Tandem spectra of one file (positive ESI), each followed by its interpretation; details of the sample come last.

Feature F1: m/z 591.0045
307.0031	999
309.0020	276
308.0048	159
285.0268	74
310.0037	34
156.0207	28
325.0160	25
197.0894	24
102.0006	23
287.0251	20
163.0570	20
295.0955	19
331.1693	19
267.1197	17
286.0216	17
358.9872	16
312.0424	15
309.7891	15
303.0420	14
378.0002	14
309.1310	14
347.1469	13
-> The ion is C20H18Cl2N8NaO4S2+. Class: Benzene and substituted derivatives. (p = 0.97). RT = 175 s.
Structure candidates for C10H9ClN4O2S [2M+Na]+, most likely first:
- Sulfachloropyridazine, Nc1ccc(S(=O)(=O)Nc2ccc(Cl)nn2)cc1, p=0.30
- Sulfaclozine, Nc1ccc(S(=O)(=O)Nc2cncc(Cl)n2)cc1, p=0.15
- something else, p=0.55

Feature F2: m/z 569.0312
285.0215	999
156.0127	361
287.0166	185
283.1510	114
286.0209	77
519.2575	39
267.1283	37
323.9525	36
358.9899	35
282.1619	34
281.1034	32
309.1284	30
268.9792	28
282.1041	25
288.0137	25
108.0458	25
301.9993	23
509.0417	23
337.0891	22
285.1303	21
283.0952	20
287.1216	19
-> The ion is C20H19Cl2N8O4S2+. Class: Benzene and substituted derivatives. (p = 0.99). RT = 176 s.
Peak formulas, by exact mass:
- 156.0127 C6H6NO2S+

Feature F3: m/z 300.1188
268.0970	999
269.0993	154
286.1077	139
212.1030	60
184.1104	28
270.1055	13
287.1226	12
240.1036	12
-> Ion C17H18NO4+, likely [M+H]+ of C17H17NO4; structure open. (p = 1.00). RT = 285 s.
Structure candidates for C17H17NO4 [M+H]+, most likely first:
- COC(=O)c1cc2cc3c4c(c2oc1=O)CCCN4CCC3 (in silico), p=0.20
- something else, p=0.80
Peak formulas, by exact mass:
- 268.0970 C16H14NO3+ (loss of CH4O)
- 286.1077 C16H16NO4+ (loss of CH2)

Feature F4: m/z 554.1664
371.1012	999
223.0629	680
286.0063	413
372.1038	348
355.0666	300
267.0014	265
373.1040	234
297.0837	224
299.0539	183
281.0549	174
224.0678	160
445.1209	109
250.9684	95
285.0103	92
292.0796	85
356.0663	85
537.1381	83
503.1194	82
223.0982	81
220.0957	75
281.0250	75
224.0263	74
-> Best formula C17H27N7O14 as [M+H]+; not identified further. RT = 454 s.
Peak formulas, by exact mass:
- 537.1381 C17H25N6O14+ (loss of NH3)

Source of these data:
Mass spectrometer: maXis
Preparation in this study: Mouse samples and SA113 culture extracts (EtOAc/CHCl3 or MeOH) analysed by LC-MS on a maXis qTOF instrument.
Material: standard mix of six compounds
Run type: standard
Study: Staphylococcus aureus SA113 - Mice atopic dermatitis experiments
